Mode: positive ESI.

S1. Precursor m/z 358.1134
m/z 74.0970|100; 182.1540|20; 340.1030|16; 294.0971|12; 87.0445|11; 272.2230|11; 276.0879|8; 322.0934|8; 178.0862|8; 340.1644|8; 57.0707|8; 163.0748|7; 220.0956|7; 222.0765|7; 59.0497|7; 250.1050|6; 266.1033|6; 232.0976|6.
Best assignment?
Ion formula probably C15H20NO9+. (p = 0.80). RT = 1.7 min.
Peak assignments: m/z 57.0707 C4H9+; m/z 59.0497 C3H7O+; m/z 74.0970 C4H12N+; m/z 87.0445 C4H7O2+; m/z 178.0862 C10H12NO2+; m/z 222.0765 C11H12NO4+; m/z 232.0976 C13H14NO3+; m/z 266.1033 C13H16NO5+ loss of C2H4O4; m/z 276.0879 C14H14NO5+ loss of CH6O4; m/z 322.0934 C15H16NO7+ loss of 2 H2O; m/z 340.1030 C15H18NO8+ loss of H2O

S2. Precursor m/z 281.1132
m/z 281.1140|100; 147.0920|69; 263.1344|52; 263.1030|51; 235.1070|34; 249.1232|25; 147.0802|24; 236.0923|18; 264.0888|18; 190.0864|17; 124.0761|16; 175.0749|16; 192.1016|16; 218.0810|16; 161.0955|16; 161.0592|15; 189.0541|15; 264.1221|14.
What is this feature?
Ion formula C13H17N2O5+; adduct and structure open. (p = 1.00). RT = 1.8 min.
Peak assignments: m/z 124.0761 C7H10NO+; m/z 147.0802 C10H11O+; m/z 147.0920 C9H11N2+; m/z 161.0592 C10H9O2+; m/z 175.0749 C11H11O2+; m/z 190.0864 C11H12NO2+ loss of C2H5NO3; m/z 192.1016 C11H14NO2+ loss of C2H3NO3; m/z 218.0810 C12H12NO3+ loss of CH5NO2; m/z 236.0923 C12H14NO4+ loss of CH3NO; m/z 263.1030 C13H15N2O4+ loss of H2O; m/z 281.1140 precursor

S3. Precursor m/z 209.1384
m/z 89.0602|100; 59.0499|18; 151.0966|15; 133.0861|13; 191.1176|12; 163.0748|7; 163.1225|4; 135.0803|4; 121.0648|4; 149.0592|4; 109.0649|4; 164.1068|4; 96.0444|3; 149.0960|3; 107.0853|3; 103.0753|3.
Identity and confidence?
Likely formula C9H20O5 ([M+H]+, ion C9H21O5+). Likely class: Organooxygen compounds. (p = 0.98). RT = 1.8 min.
Peak assignments: m/z 59.0499 C3H7O+; m/z 89.0602 C4H9O2+; m/z 121.0648 C8H9O+ loss of CH12O4; m/z 133.0861 C6H13O3+ loss of C3H8O2; m/z 151.0966 C6H15O4+ loss of C3H6O
Chance of each structure for C9H20O5 [M+H]+: 2-[2-[2-(2-hydroxyethoxy)ethoxy]ethoxy]propan-1-ol, CC(CO)OCCOCCOCCO (in silico): 0.05; 1-[2-[2-(2-hydroxyethoxy)ethoxy]ethoxy]propan-1-ol, CCC(O)OCCOCCOCCO: 0.05; 3-[2-[2-(2-hydroxyethoxy)ethoxy]ethoxy]propan-1-ol, OCCCOCCOCCOCCO (in silico): 0.03; something else: 0.87

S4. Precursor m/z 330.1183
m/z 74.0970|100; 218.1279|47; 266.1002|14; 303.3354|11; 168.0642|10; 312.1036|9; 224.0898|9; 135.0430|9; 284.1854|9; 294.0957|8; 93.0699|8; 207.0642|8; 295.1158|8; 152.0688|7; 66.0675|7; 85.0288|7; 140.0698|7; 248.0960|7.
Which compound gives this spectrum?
Ion formula C14H20NO8+; adduct and structure open. This ion alone may not settle the call. (p = 0.93). RT = 1.9 min.
Peak assignments: m/z 74.0970 C4H12N+; m/z 85.0288 C4H5O2+; m/z 93.0699 C7H9+

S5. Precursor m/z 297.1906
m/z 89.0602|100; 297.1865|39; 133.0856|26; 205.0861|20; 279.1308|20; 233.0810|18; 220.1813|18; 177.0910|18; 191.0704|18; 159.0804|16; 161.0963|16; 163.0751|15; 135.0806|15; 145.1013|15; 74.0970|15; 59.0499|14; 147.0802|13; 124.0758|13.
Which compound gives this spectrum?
Likely formula C13H28O7 ([M+H]+, ion C13H29O7+). (p = 0.92). RT = 2.7 min.
Peak assignments: m/z 59.0499 C3H7O+; m/z 89.0602 C4H9O2+; m/z 133.0856 C6H13O3+; m/z 135.0806 C9H11O+; m/z 145.1013 C11H13+; m/z 147.0802 C10H11O+; m/z 159.0804 C11H11O+; m/z 161.0963 C11H13O+; m/z 163.0751 C10H11O2+

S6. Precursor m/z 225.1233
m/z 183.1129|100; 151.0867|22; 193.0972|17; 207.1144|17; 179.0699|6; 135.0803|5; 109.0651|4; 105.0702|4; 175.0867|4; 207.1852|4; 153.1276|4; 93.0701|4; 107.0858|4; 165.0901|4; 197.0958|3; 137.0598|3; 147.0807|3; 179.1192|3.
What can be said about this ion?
Likely formula C11H16N2O3 ([M+H]+, ion C11H17N2O3+). (p = 0.85). RT = 2.9 min.
Peak assignments: m/z 105.0702 C8H9+; m/z 109.0651 C7H9O+; m/z 135.0803 C9H11O+ loss of C2H6N2O2; m/z 151.0867 C8H11N2O+ loss of C3H6O2; m/z 175.0867 C10H11N2O+ loss of CH6O2; m/z 179.0699 C10H11O3+ loss of CH6N2; m/z 183.1129 C9H15N2O2+ loss of C2H2O; m/z 193.0972 C10H13N2O2+ loss of CH4O; m/z 207.1144 C11H15N2O2+ loss of H2O

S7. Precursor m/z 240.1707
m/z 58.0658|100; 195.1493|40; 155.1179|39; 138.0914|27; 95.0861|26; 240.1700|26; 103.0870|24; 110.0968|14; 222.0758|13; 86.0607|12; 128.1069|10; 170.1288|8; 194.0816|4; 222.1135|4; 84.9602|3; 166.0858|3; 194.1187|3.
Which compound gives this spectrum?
Ion formula C12H22N3O2+; adduct and structure open. (p = 0.94). RT = 3.0 min.
Peak assignments: m/z 58.0658 C3H8N+; m/z 86.0607 C4H8NO+; m/z 95.0861 C7H11+; m/z 103.0870 C4H11N2O+; m/z 110.0968 C7H12N+; m/z 128.1069 C7H14NO+; m/z 138.0914 C8H12NO+; m/z 155.1179 C8H15N2O+ loss of C4H7NO; m/z 170.1288 C8H16N3O+ loss of C4H6O; m/z 195.1493 C11H19N2O+ loss of CH3NO; m/z 240.1700 precursor

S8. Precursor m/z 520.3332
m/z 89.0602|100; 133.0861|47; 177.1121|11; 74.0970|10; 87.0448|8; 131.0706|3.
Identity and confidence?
Ion formula C22H50NO12+; adduct and structure open. Likely class: Organooxygen compounds. (p = 0.98). RT = 3.5 min.
Peak assignments: m/z 87.0448 C4H7O2+; m/z 89.0602 C4H9O2+; m/z 133.0861 C6H13O3+; m/z 177.1121 C8H17O4+

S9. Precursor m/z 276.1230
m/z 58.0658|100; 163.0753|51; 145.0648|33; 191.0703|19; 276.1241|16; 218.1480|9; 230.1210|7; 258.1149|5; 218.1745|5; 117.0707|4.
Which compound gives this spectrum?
Ion formula C15H18NO4+; adduct and structure open. Likely class: Carboxylic acids and derivatives. (p = 1.00). RT = 4.2 min.
Peak assignments: m/z 58.0658 C3H8N+; m/z 117.0707 C9H9+; m/z 145.0648 C10H9O+; m/z 163.0753 C10H11O2+; m/z 191.0703 C11H11O3+ loss of C4H7NO; m/z 276.1241 precursor

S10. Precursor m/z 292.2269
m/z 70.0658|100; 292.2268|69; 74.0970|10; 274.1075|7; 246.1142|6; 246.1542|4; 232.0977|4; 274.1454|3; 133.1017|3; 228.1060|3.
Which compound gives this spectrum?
Ion formula C18H30NO2+; adduct and structure open. (p = 1.00). RT = 5.0 min.
Peak assignments: m/z 70.0658 C4H8N+; m/z 74.0970 C4H12N+; m/z 292.2268 precursor

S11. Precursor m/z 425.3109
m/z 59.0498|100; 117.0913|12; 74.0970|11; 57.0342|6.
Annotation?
C21H44O8, seen as [M+H]+; assigned to PPG (7), CC(O)COC(C)COC(C)COC(C)COC(C)COC(C)COC(C)CO. Likely class: Organooxygen compounds. (p = 0.96). RT = 6.2 min.
Peak assignments: m/z 57.0342 C3H5O+; m/z 59.0498 C3H7O+; m/z 117.0913 C6H13O2+
Chance of each structure for C21H44O8 [M+H]+: PPG (7), CC(O)COC(C)COC(C)COC(C)COC(C)COC(C)COC(C)CO: 0.96; something else: 0.04

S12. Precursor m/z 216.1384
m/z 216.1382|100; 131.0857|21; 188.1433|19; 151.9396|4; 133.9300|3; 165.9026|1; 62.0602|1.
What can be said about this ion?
Ion formula C14H18NO+; adduct and structure open. (p = 0.97). RT = 7.0 min.
Peak assignments: m/z 62.0602 C2H8NO+; m/z 131.0857 C10H11+ loss of C4H7NO; m/z 188.1433 C13H18N+ loss of CO; m/z 216.1382 precursor

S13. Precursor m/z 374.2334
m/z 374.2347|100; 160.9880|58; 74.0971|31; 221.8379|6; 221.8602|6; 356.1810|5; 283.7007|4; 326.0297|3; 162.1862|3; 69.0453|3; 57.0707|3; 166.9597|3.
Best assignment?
Ion formula C17H37NNaO4S+; adduct and structure open. This ion alone may not settle the call. (p = 0.97). RT = 8.1 min.
Peak assignments: m/z 57.0707 C4H9+; m/z 74.0971 C4H12N+; m/z 160.9880 C3H6NaO4S+; m/z 374.2347 precursor

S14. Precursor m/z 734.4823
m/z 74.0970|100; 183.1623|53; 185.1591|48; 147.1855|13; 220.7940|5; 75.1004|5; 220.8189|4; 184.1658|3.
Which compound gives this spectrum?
No confident match or formula. RT = 8.2 min

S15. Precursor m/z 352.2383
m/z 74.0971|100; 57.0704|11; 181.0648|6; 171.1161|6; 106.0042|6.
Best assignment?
Ion formula probably C22H30N3O+. (p = 0.52). RT = 8.3 min.
Peak assignments: m/z 57.0704 C4H9+; m/z 74.0971 C4H12N+; m/z 106.0042 C4N3O+; m/z 181.0648 C13H9O+

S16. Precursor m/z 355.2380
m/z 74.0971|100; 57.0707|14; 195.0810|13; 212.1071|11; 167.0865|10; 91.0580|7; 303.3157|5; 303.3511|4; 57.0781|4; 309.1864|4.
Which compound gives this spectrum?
Ion formula C22H31N2O2+; adduct and structure open. (p = 0.98). RT = 8.5 min.
Peak assignments: m/z 57.0707 C4H9+; m/z 74.0971 C4H12N+; m/z 167.0865 C13H11+; m/z 195.0810 C14H11O+; m/z 212.1071 C14H14NO+

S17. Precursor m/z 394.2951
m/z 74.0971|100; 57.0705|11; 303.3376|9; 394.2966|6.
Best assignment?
Ion formula C23H40NO4+; adduct and structure open. (p = 0.97). RT = 8.7 min.
Peak assignments: m/z 57.0705 C4H9+; m/z 74.0971 C4H12N+; m/z 394.2966 precursor

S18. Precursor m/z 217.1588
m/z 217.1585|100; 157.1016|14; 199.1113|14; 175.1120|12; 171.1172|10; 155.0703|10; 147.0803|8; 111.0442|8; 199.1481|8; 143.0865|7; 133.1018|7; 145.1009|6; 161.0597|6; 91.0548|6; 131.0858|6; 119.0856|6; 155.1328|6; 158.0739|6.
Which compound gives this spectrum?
Ion formula C15H21O+; adduct and structure open. (p = 1.00). RT = 9.5 min.
Peak assignments: m/z 91.0548 C7H7+; m/z 119.0856 C9H11+ loss of C6H10O; m/z 131.0858 C10H11+ loss of C5H10O; m/z 133.1018 C10H13+ loss of C5H8O; m/z 143.0865 C11H11+ loss of C4H10O; m/z 145.1009 C11H13+ loss of C4H8O; m/z 147.0803 C10H11O+ loss of C5H10; m/z 157.1016 C12H13+ loss of C3H8O; m/z 171.1172 C13H15+ loss of C2H6O; m/z 175.1120 C12H15O+ loss of C3H6; m/z 199.1481 C15H19+ loss of H2O; m/z 217.1585 precursor
Chance of each structure for C15H22O2 [M+H-H2O]+: 9-phenyl nonanoic acid, O=C(O)CCCCCCCCc1ccccc1: 0.17; something else: 0.83

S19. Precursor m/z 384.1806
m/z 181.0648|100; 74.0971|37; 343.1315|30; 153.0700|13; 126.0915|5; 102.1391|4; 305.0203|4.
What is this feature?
Ion formula C22H26NO5+; adduct and structure open. (p = 0.91). RT = 9.6 min.
Peak assignments: m/z 74.0971 C4H12N+; m/z 126.0915 C7H12NO+; m/z 153.0700 C12H9+; m/z 181.0648 C13H9O+

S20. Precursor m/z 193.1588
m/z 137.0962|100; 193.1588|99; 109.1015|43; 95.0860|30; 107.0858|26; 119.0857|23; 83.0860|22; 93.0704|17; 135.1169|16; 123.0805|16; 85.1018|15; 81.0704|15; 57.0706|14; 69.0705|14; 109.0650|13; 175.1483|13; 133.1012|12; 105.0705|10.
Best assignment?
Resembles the [M+H-H2O]+ spectrum of 2,4,7,9-Tetramethyl-5-decyne-4,7-diol (CC(C)CC(C)(O)C#CC(C)(O)CC(C)C, m/z 209.1900); the precursor differs by -CH4. That gives C13H21O+. Treat the relationship as a lead only. RT = 9.8 min.
Peak assignments: m/z 57.0706 C4H9+; m/z 69.0705 C5H9+; m/z 81.0704 C6H9+; m/z 83.0860 C6H11+; m/z 85.1018 C6H13+; m/z 93.0704 C7H9+; m/z 95.0860 C7H11+ loss of C6H10O; m/z 105.0705 C8H9+ loss of C5H12O; m/z 107.0858 C8H11+ loss of C5H10O; m/z 109.0650 C7H9O+ loss of C6H12; m/z 109.1015 C8H13+ loss of C5H8O; m/z 119.0857 C9H11+ loss of C4H10O; m/z 123.0805 C8H11O+ loss of C5H10; m/z 133.1012 C10H13+ loss of C3H8O; m/z 135.1169 C10H15+ loss of C3H6O; m/z 137.0962 C9H13O+ loss of C4H8; m/z 175.1483 C13H19+ loss of H2O; m/z 193.1588 precursor

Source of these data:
Source given for the study: environmental samples
Acquired on: Q Exactive
Study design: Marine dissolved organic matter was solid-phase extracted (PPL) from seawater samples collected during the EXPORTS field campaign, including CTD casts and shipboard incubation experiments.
Material: seawater dissolved organic matter (PPL extract)
Setting: CTD cast seawater
Method: LC-MS/MS positive mode, Q Exactive
Study: LC-MS/MS based (pos mode) non-targeted Metabolomics from PPL solid-extracted DOM from EXPORTS ReRun
Repository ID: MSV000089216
